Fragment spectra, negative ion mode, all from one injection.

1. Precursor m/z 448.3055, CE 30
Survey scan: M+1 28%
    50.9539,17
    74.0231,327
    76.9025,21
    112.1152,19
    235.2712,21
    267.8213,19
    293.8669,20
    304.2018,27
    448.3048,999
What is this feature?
The ion is C26H42NO5-. Likely class: Steroids and steroid derivatives. Observed at 374 s.
Peak formulas, by exact mass: 448.3048: precursor; 74.0231: C2H4NO2-

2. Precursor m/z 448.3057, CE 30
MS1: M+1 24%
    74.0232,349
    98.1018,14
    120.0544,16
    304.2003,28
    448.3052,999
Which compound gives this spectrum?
The ion is C26H42NO5-. Observed at 379 s.
Peak formulas, by exact mass: 448.3052: precursor; 74.0232: C2H4NO2-

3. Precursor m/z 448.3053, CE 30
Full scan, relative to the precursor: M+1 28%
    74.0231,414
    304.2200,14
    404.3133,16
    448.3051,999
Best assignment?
The ion is C26H42NO5-. Likely class: Steroids and steroid derivatives. Observed at 382 s.
Peak formulas, by exact mass: 448.3051: precursor; 74.0231: C2H4NO2-

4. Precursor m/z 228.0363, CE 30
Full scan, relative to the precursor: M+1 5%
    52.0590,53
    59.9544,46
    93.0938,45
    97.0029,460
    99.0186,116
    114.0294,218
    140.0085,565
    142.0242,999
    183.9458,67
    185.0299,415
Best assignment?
Tentative composition C6H6N5O5-. Observed at 385 s.
Peak formulas, by exact mass: 185.0299: C5H5N4O4- loss of HNCO; 142.0242: C4H4N3O3- loss of C2H2N2O2; 140.0085: C4H2N3O3- loss of C2H4N2O2; 114.0294: C3H4N3O2-; 99.0186: C3H3N2O2-; 97.0029: C3HN2O2-

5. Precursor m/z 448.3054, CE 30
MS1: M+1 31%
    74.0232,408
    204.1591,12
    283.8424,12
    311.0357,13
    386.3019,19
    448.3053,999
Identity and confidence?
The ion is C26H42NO5-. Likely class: Steroids and steroid derivatives. Observed at 386 s.
Peak formulas, by exact mass: 448.3053: precursor; 386.3019: C25H40NO2- loss of CH2O3; 74.0232: C2H4NO2-

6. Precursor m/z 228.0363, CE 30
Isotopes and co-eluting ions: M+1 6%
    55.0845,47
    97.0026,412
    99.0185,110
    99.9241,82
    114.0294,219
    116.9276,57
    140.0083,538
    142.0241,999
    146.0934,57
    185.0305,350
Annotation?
Tentative composition C6H6N5O5-. Observed at 388 s.
Peak formulas, by exact mass: 185.0305: C5H5N4O4- loss of HNCO; 142.0241: C4H4N3O3- loss of C2H2N2O2; 140.0083: C4H2N3O3- loss of C2H4N2O2; 114.0294: C3H4N3O2-; 99.0185: C3H3N2O2-; 97.0026: C3HN2O2-

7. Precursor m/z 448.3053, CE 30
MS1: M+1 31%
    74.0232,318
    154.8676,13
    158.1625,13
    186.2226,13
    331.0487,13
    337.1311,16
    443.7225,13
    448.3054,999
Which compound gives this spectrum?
The ion is C26H42NO5-. Likely class: Steroids and steroid derivatives. Observed at 388 s.
Peak formulas, by exact mass: 448.3054: precursor; 74.0232: C2H4NO2-

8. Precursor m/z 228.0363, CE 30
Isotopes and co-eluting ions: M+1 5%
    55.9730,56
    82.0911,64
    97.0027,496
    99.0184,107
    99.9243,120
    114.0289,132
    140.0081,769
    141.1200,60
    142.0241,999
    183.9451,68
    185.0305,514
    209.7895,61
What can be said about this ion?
Tentative composition C6H6N5O5-. Observed at 391 s.
Peak formulas, by exact mass: 185.0305: C5H5N4O4- loss of HNCO; 142.0241: C4H4N3O3- loss of C2H2N2O2; 140.0081: C4H2N3O3- loss of C2H4N2O2; 114.0289: C3H4N3O2-; 99.0184: C3H3N2O2-; 97.0027: C3HN2O2-

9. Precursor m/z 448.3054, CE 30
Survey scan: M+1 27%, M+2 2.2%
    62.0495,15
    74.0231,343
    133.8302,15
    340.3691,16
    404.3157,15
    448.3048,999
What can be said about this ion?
The ion is C26H42NO5-. Likely class: Steroids and steroid derivatives. Observed at 393 s.
Peak formulas, by exact mass: 448.3048: precursor; 404.3157: C25H42NO3- loss of CO2; 74.0231: C2H4NO2-

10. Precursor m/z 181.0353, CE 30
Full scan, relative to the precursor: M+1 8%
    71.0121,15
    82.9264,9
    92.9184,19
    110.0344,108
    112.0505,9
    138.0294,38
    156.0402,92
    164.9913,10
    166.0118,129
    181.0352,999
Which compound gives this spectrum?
Ion C6H5N4O3-, likely [M-H]- of C6H6N4O3; structure open. Likely class: Imidazopyrimidines. Observed at 393 s.
Possible structures for C6H6N4O3 [M-H]- (probability): 7-Methyluric acid, Cn1c(=O)[nH]c2[nH]c(=O)[nH]c(=O)c21 30%; 9-Methyluric acid, Cn1c(=O)[nH]c2c(=O)[nH]c(=O)[nH]c21 16%; 3-hydroxy-9-methylpurine-2,6-dione, Cn1cnc2c(=O)[nH]c(=O)n(O)c21 7%; 5-methyl-3,7-dihydropurine-2,6,8-trione, CC12NC(=O)N=C1NC(=O)NC2=O 4%; 3-hydroxy-7-methylpurine-2,6-dione, Cn1cnc2c1c(=O)[nH]c(=O)n2O 4%; something else 39%
Peak formulas, by exact mass: 181.0352: precursor; 138.0294: C5H4N3O2- loss of HNCO; 110.0344: C4H4N3O- loss of C2HNO2; 71.0121: C3H3O2-

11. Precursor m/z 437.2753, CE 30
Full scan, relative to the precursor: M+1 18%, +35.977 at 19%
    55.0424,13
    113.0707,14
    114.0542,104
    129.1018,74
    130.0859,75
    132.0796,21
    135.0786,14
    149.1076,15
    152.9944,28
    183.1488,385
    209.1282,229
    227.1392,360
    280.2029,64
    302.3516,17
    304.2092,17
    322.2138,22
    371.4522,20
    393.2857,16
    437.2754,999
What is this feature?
The ion is C22H37N4O5-. Likely class: Polypeptides. Observed at 396 s.
Peak formulas, by exact mass: 437.2754: precursor; 393.2857: C21H37N4O3- loss of CO2; 304.2092: C15H30NO5-; 280.2029: C20H26N-; 227.1392: C11H19N2O3-; 209.1282: C11H17N2O2-; 183.1488: C10H19N2O-; 132.0796: C9H10N-; 130.0859: C6H12NO2-; 129.1018: C6H13N2O-; 114.0542: C5H8NO2-

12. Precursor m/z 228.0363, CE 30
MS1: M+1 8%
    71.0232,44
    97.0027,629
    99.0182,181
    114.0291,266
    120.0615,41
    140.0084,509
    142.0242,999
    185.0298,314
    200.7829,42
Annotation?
Tentative composition C6H6N5O5-. Observed at 396 s.
Peak formulas, by exact mass: 185.0298: C5H5N4O4- loss of HNCO; 142.0242: C4H4N3O3- loss of C2H2N2O2; 140.0084: C4H2N3O3- loss of C2H4N2O2; 114.0291: C3H4N3O2-; 99.0182: C3H3N2O2-; 97.0027: C3HN2O2-

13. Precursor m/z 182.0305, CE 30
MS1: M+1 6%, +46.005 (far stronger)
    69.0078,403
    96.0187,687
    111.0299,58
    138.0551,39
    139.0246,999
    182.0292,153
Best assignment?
Ion C5H4N5O3-, likely [M-H]- of C5H5N5O3; structure open. Observed at 401 s.
Possible structures for C5H5N5O3 [M-H]- (probability): Spiroiminodihydantoin, NC1=NC2(NC(=O)NC2=O)C(=O)N1 21%; 5-amino-3,7-dihydropurine-2,6,8-trione, NC12NC(=O)N=C1NC(=O)NC2=O 9%; 2-amino-4-hydroxy-1,9-dihydropurine-6,8-dione, NC1=NC2(O)NC(=O)N=C2C(=O)N1 6%; something else 64%
Peak formulas, by exact mass: 182.0292: precursor; 139.0246: C4H3N4O2- loss of HNCO; 96.0187: C3H2N3O- loss of C2H2N2O2; 69.0078: C2HN2O-

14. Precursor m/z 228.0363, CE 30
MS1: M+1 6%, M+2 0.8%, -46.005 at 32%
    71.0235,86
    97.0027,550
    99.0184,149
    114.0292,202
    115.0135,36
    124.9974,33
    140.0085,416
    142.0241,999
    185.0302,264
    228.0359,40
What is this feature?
Tentative composition C6H6N5O5-. Observed at 403 s.
Peak formulas, by exact mass: 228.0359: precursor; 185.0302: C5H5N4O4- loss of HNCO; 142.0241: C4H4N3O3- loss of C2H2N2O2; 140.0085: C4H2N3O3- loss of C2H4N2O2; 114.0292: C3H4N3O2-; 99.0184: C3H3N2O2-; 97.0027: C3HN2O2-; 71.0235: C2H3N2O-

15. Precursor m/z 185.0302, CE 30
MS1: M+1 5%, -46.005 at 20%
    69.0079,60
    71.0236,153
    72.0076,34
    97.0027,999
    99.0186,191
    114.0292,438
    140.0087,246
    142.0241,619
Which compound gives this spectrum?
Tentative composition C5H5N4O4-. Observed at 403 s.
Peak formulas, by exact mass: 142.0241: C4H4N3O3- loss of HNCO; 140.0087: C4H2N3O3- loss of CH3NO; 114.0292: C3H4N3O2- loss of C2HNO2; 99.0186: C3H3N2O2- loss of C2H2N2O2; 97.0027: C3HN2O2- loss of C2H4N2O2; 71.0236: C2H3N2O-; 69.0079: C2HN2O-

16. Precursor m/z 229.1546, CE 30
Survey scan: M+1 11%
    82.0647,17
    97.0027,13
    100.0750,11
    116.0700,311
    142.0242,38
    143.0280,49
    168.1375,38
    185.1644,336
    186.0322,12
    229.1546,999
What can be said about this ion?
Ion C11H21N2O3-, likely [M-H]- of C11H22N2O3; structure open. Likely class: Carboxylic acids and derivatives. Observed at 406 s.
Possible structures for C11H22N2O3 [M-H]- (probability): Leucylvaline, CC(C)CC(N)C(=O)NC(C(=O)O)C(C)C 26%; H-Ile-Val-OH, CCC(C)C(N)C(=O)NC(C(=O)O)C(C)C 12%; something else 62%
Peak formulas, by exact mass: 229.1546: precursor; 185.1644: C10H21N2O- loss of CO2; 168.1375: C10H18NO- loss of CH3NO2; 116.0700: C5H10NO2-; 82.0647: C5H8N-

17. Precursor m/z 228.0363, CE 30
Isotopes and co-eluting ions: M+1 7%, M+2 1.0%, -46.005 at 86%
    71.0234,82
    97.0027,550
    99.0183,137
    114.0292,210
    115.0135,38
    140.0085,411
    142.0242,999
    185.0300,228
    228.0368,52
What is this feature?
Tentative composition C6H6N5O5-. Observed at 406 s.
Peak formulas, by exact mass: 228.0368: precursor; 185.0300: C5H5N4O4- loss of HNCO; 142.0242: C4H4N3O3- loss of C2H2N2O2; 140.0085: C4H2N3O3- loss of C2H4N2O2; 114.0292: C3H4N3O2-; 99.0183: C3H3N2O2-; 97.0027: C3HN2O2-; 71.0234: C2H3N2O-

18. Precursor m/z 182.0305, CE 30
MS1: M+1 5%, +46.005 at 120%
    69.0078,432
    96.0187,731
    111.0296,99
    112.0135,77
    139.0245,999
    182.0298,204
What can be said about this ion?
Ion C5H4N5O3-, likely [M-H]- of C5H5N5O3; structure open. Observed at 407 s.
Possible structures for C5H5N5O3 [M-H]- (probability): Spiroiminodihydantoin, NC1=NC2(NC(=O)NC2=O)C(=O)N1 21%; 5-amino-3,7-dihydropurine-2,6,8-trione, NC12NC(=O)N=C1NC(=O)NC2=O 9%; 2-amino-4-hydroxy-1,9-dihydropurine-6,8-dione, NC1=NC2(O)NC(=O)N=C2C(=O)N1 6%; something else 64%
Peak formulas, by exact mass: 182.0298: precursor; 139.0245: C4H3N4O2- loss of HNCO; 112.0135: C3H2N3O2- loss of C2H2N2O; 96.0187: C3H2N3O- loss of C2H2N2O2; 69.0078: C2HN2O-

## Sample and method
Species: Homo sapiens
Instrument: Thermo Q Exactive Plus Orbitrap
Run details: material: jejunum lumen supernatant; method: HILIC, negative mode; time: time point 17; factor: Time point 17
Project: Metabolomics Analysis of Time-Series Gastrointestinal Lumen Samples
